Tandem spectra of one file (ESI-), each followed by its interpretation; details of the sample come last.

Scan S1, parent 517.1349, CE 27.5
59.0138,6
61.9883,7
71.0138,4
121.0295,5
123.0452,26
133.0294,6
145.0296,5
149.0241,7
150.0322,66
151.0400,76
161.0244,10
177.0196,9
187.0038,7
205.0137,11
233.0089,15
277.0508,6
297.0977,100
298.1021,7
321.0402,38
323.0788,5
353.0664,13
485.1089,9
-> Tentative composition C25H25O12-. Confidence 0.83.
Peak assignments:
485.1089: C24H21O11-
353.0664: C19H13O7-
323.0788: C15H15O8-
297.0977: C14H17O7-
277.0508: C17H9O4-
177.0196: C9H5O4-
161.0244: C9H5O3-
151.0400: C8H7O3-
150.0322: C8H6O3-•
149.0241: C8H5O3-
145.0296: C9H5O2-
133.0294: C8H5O2-
123.0452: C7H7O2-
121.0295: C7H5O2-
71.0138: C3H3O2-
59.0138: C2H3O2-

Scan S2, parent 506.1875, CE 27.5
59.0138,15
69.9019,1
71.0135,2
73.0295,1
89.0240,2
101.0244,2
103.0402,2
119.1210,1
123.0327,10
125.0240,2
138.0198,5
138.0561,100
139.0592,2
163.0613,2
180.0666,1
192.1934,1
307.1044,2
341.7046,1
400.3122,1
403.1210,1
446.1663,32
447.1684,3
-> The ion is C21H32NO13-. Confidence 0.99.
Peak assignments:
446.1663: C19H28NO11-
138.0561: C7H8NO2-
138.0198: C6H4NO3-
59.0138: C2H3O2-

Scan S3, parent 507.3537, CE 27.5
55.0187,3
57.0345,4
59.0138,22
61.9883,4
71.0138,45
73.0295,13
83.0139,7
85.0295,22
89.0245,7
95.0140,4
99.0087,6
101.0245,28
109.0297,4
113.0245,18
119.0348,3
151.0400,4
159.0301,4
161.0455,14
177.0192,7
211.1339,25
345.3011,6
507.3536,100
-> Likely formula C26H52O9 ([M-H]-, ion C26H51O9-). Confidence 0.96.
Peak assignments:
507.3536: precursor
345.3011: C20H41O4-
211.1339: C12H19O3-
177.0192: C9H5O4-
161.0455: C6H9O5-
159.0301: C6H7O5-
151.0400: C8H7O3-
119.0348: C4H7O4-
113.0245: C5H5O3-
109.0297: C6H5O2-
101.0245: C4H5O3-
99.0087: C4H3O3-
95.0140: C5H3O2-
89.0245: C3H5O3-
85.0295: C4H5O2-
83.0139: C4H3O2-
73.0295: C3H5O2-
71.0138: C3H3O2-
59.0138: C2H3O2-
57.0345: C3H5O-
55.0187: C3H3O-

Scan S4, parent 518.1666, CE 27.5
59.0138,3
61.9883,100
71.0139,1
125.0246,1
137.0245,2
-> Formula only (level 4): ion C25H28NO11-; adduct uncertain.

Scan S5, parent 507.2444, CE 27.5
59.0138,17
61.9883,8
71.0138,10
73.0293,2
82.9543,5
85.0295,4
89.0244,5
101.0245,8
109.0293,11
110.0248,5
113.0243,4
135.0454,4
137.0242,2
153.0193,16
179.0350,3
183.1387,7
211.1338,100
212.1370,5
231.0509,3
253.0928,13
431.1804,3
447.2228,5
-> The ion is C23H39O12-. Confidence 0.99.
Peak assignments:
447.2228: C21H35O10-
253.0928: C9H17O8-
211.1338: C12H19O3-
183.1387: C11H19O2-
153.0193: C7H5O4-
135.0454: C8H7O2-
113.0243: C5H5O3-
109.0293: C6H5O2-
101.0245: C4H5O3-
89.0244: C3H5O3-
71.0138: C3H3O2-
59.0138: C2H3O2-

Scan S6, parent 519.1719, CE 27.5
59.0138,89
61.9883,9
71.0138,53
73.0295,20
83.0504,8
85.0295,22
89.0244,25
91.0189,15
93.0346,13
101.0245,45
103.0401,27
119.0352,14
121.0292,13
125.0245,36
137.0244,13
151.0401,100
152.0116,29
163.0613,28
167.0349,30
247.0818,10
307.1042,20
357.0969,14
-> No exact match. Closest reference: Gaultherin, COC(=O)c1ccccc1OC1OC(COC2OCC(O)C(O)C2O)C(O)C(O)C1O ([M+HCOO]- 491.1406), shifted by +28.0313 (+C2H4). So [M+HCOO]- of C21H30O12. The link is tentative.
Peak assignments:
151.0401: C8H7O3-
137.0244: C7H5O3-
125.0245: C6H5O3-
121.0292: C7H5O2-
103.0401: C4H7O3-
101.0245: C4H5O3-
93.0346: C6H5O-
89.0244: C3H5O3-
85.0295: C4H5O2-
83.0504: C5H7O-
73.0295: C3H5O2-
71.0138: C3H3O2-
59.0138: C2H3O2-

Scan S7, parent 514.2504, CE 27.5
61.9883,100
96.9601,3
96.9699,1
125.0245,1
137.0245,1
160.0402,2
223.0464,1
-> Formula only (level 4): ion C21H40NO13-; adduct uncertain.

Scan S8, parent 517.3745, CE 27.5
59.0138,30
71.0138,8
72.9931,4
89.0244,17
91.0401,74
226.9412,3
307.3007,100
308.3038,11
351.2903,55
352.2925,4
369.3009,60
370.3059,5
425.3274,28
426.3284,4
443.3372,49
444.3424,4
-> The ion is C28H53O8-. Class: Glycerolipids. Confidence 0.97.
Peak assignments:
443.3372: C25H47O6-
425.3274: C25H45O5-
369.3009: C22H41O4-
351.2903: C22H39O3-
307.3007: C21H39O-
91.0401: C3H7O3-
89.0244: C3H5O3-
72.9931: C2HO3-
71.0138: C3H3O2-
59.0138: C2H3O2-

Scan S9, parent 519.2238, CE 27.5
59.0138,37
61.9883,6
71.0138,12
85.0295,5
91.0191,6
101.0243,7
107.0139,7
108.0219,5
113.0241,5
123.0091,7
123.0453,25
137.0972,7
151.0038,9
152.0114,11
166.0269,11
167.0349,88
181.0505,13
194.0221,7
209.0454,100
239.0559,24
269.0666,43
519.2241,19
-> Likely formula C27H36O10 ([M-H]-, ion C27H35O10-). Class: Tannins. Confidence 0.96.
Peak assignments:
519.2241: precursor
269.0666: C12H13O7-
239.0559: C11H11O6-
209.0454: C10H9O5-
181.0505: C9H9O4-
167.0349: C8H7O4-
166.0269: C8H6O4-•
152.0114: C7H4O4-•
137.0972: C9H13O-
123.0453: C7H7O2-
113.0241: C5H5O3-
101.0243: C4H5O3-
85.0295: C4H5O2-
71.0138: C3H3O2-
59.0138: C2H3O2-
Ranked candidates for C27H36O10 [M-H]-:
23% COc1cc(C(=O)OCC2OC(OC(C)C=CC3C(C)=CC(=O)CC3(C)C)C(O)C(O)C2O)ccc1O (in silico)
77% other

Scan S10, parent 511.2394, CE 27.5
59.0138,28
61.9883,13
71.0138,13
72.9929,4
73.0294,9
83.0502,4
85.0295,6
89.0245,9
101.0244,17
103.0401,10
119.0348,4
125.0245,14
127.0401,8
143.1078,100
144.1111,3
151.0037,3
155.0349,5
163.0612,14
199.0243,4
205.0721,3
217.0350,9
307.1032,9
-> The ion is C22H39O13-. Confidence 0.99.
Peak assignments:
307.1032: C12H19O9-
217.0350: C8H9O7-
163.0612: C6H11O5-
155.0349: C7H7O4-
143.1078: C8H15O2-
127.0401: C6H7O3-
125.0245: C6H5O3-
103.0401: C4H7O3-
101.0244: C4H5O3-
89.0245: C3H5O3-
85.0295: C4H5O2-
83.0502: C5H7O-
73.0294: C3H5O2-
71.0138: C3H3O2-
59.0138: C2H3O2-

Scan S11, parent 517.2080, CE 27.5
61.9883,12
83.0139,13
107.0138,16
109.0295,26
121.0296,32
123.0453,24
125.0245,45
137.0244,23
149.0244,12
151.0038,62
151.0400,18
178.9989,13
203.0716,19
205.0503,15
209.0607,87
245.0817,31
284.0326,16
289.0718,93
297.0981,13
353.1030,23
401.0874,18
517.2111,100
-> Precursor ion composition C27H33O10-; no structure assigned.
Peak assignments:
517.2111: precursor
401.0874: C20H17O9-
353.1030: C20H17O6-
297.0981: C14H17O7-
289.0718: C15H13O6-
284.0326: C15H8O6-•
245.0817: C14H13O4-
209.0607: C14H9O2-
205.0503: C11H9O4-
203.0716: C12H11O3-
151.0400: C8H7O3-
149.0244: C8H5O3-
137.0244: C7H5O3-
125.0245: C6H5O3-
123.0453: C7H7O2-
121.0296: C7H5O2-
109.0295: C6H5O2-
83.0139: C4H3O2-

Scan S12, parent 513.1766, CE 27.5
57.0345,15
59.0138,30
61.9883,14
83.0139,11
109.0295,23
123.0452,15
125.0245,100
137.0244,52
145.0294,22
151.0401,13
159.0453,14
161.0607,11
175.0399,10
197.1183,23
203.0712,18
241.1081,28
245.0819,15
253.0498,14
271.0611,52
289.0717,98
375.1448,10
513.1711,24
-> Tentative composition C27H29O10-. Confidence 0.81.
Peak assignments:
375.1448: C20H23O7-
289.0717: C15H13O6-
271.0611: C15H11O5-
245.0819: C14H13O4-
241.1081: C12H17O5-
203.0712: C12H11O3-
197.1183: C11H17O3-
175.0399: C10H7O3-
161.0607: C10H9O2-
159.0453: C10H7O2-
151.0401: C8H7O3-
145.0294: C9H5O2-
137.0244: C7H5O3-
125.0245: C6H5O3-
123.0452: C7H7O2-
109.0295: C6H5O2-
83.0139: C4H3O2-
59.0138: C2H3O2-
57.0345: C3H5O-

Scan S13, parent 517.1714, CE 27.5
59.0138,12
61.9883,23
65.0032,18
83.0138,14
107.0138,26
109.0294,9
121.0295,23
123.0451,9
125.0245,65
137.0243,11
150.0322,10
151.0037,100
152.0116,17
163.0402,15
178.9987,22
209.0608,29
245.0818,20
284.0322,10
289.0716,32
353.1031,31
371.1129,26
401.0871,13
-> The ion is C26H29O11-. Class: Flavonoids. Confidence 1.00.
Peak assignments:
401.0871: C20H17O9-
371.1129: C20H19O7-
353.1031: C20H17O6-
289.0716: C15H13O6-
284.0322: C15H8O6-•
245.0818: C14H13O4-
209.0608: C14H9O2-
163.0402: C9H7O3-
152.0116: C7H4O4-•
150.0322: C8H6O3-•
137.0243: C7H5O3-
125.0245: C6H5O3-
123.0451: C7H7O2-
121.0295: C7H5O2-
109.0294: C6H5O2-
83.0138: C4H3O2-
65.0032: C4HO-
59.0138: C2H3O2-

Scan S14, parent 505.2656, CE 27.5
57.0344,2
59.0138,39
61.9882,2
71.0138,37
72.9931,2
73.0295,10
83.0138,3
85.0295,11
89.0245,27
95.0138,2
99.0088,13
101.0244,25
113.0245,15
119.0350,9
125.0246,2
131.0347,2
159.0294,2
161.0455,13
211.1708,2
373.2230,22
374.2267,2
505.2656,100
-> The ion is C24H41O11-. Confidence 1.00.
Peak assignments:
505.2656: precursor
373.2230: C19H33O7-
211.1708: C13H23O2-
161.0455: C6H9O5-
159.0294: C6H7O5-
131.0347: C5H7O4-
125.0246: C6H5O3-
119.0350: C4H7O4-
113.0245: C5H5O3-
101.0244: C4H5O3-
99.0088: C4H3O3-
95.0138: C5H3O2-
89.0245: C3H5O3-
85.0295: C4H5O2-
83.0138: C4H3O2-
73.0295: C3H5O2-
72.9931: C2HO3-
71.0138: C3H3O2-
59.0138: C2H3O2-
57.0344: C3H5O-

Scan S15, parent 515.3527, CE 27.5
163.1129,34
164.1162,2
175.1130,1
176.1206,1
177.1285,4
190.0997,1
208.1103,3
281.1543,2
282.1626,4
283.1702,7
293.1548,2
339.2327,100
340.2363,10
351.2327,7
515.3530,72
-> Likely formula C35H48O3 ([M-H]-, ion C35H47O3-). Class: Benzene and substituted derivatives. Confidence 1.00.
Peak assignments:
515.3530: precursor
351.2327: C24H31O2-
339.2327: C23H31O2-
283.1702: C19H23O2-
177.1285: C12H17O-
163.1129: C11H15O-

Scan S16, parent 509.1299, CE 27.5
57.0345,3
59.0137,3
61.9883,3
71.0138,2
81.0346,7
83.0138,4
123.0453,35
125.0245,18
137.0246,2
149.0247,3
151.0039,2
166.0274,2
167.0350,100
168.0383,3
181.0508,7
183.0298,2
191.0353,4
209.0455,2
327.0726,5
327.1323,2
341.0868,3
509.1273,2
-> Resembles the [M+HCOO]- spectrum of Trilobatin (O=C(CCc1ccc(O)cc1)c1c(O)cc(OC2OC(CO)C(O)C(O)C2O)cc1O, m/z 481.1351); the precursor differs by +CO. Ion C23H25O13-, neutral C22H24O11. The scaffold is a hypothesis.
Peak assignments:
509.1273: precursor
209.0455: C10H9O5-
191.0353: C10H7O4-
181.0508: C9H9O4-
167.0350: C8H7O4-
149.0247: C8H5O3-
137.0246: C7H5O3-
125.0245: C6H5O3-
123.0453: C7H7O2-
83.0138: C4H3O2-
81.0346: C5H5O-

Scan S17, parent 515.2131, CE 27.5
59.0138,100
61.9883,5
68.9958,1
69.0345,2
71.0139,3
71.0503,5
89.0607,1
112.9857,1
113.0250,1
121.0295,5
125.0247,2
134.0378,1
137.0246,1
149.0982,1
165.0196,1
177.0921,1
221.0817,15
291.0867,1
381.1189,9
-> The ion is C24H35O12-. Confidence 0.90.
Peak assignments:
381.1189: C18H21O9-
221.0817: C12H13O4-
121.0295: C7H5O2-
71.0503: C4H7O-
59.0138: C2H3O2-

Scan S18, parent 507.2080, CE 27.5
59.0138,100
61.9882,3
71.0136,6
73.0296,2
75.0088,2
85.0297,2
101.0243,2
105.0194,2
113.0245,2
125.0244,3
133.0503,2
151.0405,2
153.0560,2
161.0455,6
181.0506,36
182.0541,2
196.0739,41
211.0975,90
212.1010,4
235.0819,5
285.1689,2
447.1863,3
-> The ion is C22H35O13-. Confidence 0.96.
Peak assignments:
235.0819: C9H15O7-
211.0975: C11H15O4-
196.0739: C10H12O4-•
181.0506: C9H9O4-
161.0455: C6H9O5-
71.0136: C3H3O2-
59.0138: C2H3O2-

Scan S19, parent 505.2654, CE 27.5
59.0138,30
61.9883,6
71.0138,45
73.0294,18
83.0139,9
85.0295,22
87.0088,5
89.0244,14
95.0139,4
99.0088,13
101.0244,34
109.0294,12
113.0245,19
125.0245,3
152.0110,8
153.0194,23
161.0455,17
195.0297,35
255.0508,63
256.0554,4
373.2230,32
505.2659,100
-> Likely formula C24H42O11 ([M-H]-, ion C24H41O11-). Confidence 0.93.
Peak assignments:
505.2659: precursor
373.2230: C19H33O7-
255.0508: C11H11O7-
195.0297: C9H7O5-
161.0455: C6H9O5-
153.0194: C7H5O4-
152.0110: C7H4O4-•
125.0245: C6H5O3-
113.0245: C5H5O3-
109.0294: C6H5O2-
101.0244: C4H5O3-
99.0088: C4H3O3-
95.0139: C5H3O2-
89.0244: C3H5O3-
87.0088: C3H3O3-
85.0295: C4H5O2-
83.0139: C4H3O2-
73.0294: C3H5O2-
71.0138: C3H3O2-
59.0138: C2H3O2-

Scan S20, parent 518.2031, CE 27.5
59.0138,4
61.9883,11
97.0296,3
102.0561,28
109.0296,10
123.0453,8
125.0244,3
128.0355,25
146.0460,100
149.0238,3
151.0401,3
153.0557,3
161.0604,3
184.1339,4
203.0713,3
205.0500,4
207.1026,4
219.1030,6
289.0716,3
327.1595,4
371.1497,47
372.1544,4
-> The ion is C26H32NO10-. Confidence 0.96.
Peak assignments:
371.1497: C21H23O6-
219.1030: C13H15O3-
146.0460: C5H8NO4-
128.0355: C5H6NO3-
123.0453: C7H7O2-
109.0296: C6H5O2-
102.0561: C4H8NO2-

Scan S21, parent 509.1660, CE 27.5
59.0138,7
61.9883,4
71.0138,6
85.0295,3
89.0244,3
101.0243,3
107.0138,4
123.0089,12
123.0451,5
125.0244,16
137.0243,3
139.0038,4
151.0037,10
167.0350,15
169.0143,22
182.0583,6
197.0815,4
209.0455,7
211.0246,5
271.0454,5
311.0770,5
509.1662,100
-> The ion is C24H29O12-. Confidence 1.00.
Peak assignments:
509.1662: precursor
311.0770: C14H15O8-
271.0454: C11H11O8-
211.0246: C9H7O6-
209.0455: C10H9O5-
197.0815: C10H13O4-
182.0583: C9H10O4-•
169.0143: C7H5O5-
167.0350: C8H7O4-
137.0243: C7H5O3-
125.0244: C6H5O3-
123.0451: C7H7O2-
101.0243: C4H5O3-
89.0244: C3H5O3-
85.0295: C4H5O2-
71.0138: C3H3O2-
59.0138: C2H3O2-

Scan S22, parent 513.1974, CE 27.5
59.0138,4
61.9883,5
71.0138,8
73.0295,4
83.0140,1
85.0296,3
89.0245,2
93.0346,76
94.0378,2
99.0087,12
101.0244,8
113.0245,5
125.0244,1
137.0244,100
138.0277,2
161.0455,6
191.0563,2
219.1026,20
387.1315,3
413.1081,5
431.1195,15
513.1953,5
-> The ion is C24H33O12-. Confidence 0.97.
Peak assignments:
513.1953: precursor
431.1195: C18H23O12-
413.1081: C18H21O11-
219.1026: C13H15O3-
161.0455: C6H9O5-
137.0244: C7H5O3-
113.0245: C5H5O3-
101.0244: C4H5O3-
99.0087: C4H3O3-
93.0346: C6H5O-
73.0295: C3H5O2-
71.0138: C3H3O2-
59.0138: C2H3O2-

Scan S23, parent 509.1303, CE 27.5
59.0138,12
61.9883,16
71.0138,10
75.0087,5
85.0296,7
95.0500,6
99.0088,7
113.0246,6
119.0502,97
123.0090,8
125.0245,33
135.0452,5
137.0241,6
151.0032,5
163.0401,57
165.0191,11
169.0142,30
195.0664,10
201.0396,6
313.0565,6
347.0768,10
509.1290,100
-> The ion is C23H25O13-. Confidence 0.95.
Peak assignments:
509.1290: precursor
347.0768: C17H15O8-
313.0565: C13H13O9-
195.0664: C10H11O4-
169.0142: C7H5O5-
165.0191: C8H5O4-
163.0401: C9H7O3-
137.0241: C7H5O3-
135.0452: C8H7O2-
125.0245: C6H5O3-
119.0502: C8H7O-
113.0246: C5H5O3-
99.0088: C4H3O3-
95.0500: C6H7O-
85.0296: C4H5O2-
75.0087: C2H3O3-
71.0138: C3H3O2-
59.0138: C2H3O2-

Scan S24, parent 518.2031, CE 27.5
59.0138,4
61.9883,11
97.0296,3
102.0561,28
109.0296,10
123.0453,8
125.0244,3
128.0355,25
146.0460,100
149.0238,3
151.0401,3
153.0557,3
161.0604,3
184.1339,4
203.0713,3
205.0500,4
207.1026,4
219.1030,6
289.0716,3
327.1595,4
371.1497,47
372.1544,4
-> The ion is C26H32NO10-. Confidence 0.96.
Peak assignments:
371.1497: C21H23O6-
219.1030: C13H15O3-
146.0460: C5H8NO4-
128.0355: C5H6NO3-
123.0453: C7H7O2-
109.0296: C6H5O2-
102.0561: C4H8NO2-

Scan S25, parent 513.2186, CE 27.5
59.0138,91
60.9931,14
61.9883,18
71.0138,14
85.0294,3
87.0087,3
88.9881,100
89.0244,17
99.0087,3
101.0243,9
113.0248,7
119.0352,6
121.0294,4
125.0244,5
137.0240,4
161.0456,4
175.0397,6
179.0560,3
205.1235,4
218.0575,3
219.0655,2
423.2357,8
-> Level 3: related to the [M+HCOO]- ion of 2-octoxy-6-[[(2S,3R,4S,5R)-3,4,5-trihydroxyoxan-2-yl]oxymethyl]oxane-3,4,5-triol, CCCCCCCCOC1OC(COC2OCC(O)C(O)C2O)C(O)C(O)C1O, with +CO2 (+43.9898 Da). Formula C20H36O12, [M+HCOO]-. Treat the relationship as a lead only.
Peak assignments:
113.0248: C5H5O3-
101.0243: C4H5O3-
99.0087: C4H3O3-
89.0244: C3H5O3-
88.9881: C2HO4-
85.0294: C4H5O2-
71.0138: C3H3O2-
59.0138: C2H3O2-

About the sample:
Species named by the depositors: Saraca dives
MS platform: Q Exactive
Dataset: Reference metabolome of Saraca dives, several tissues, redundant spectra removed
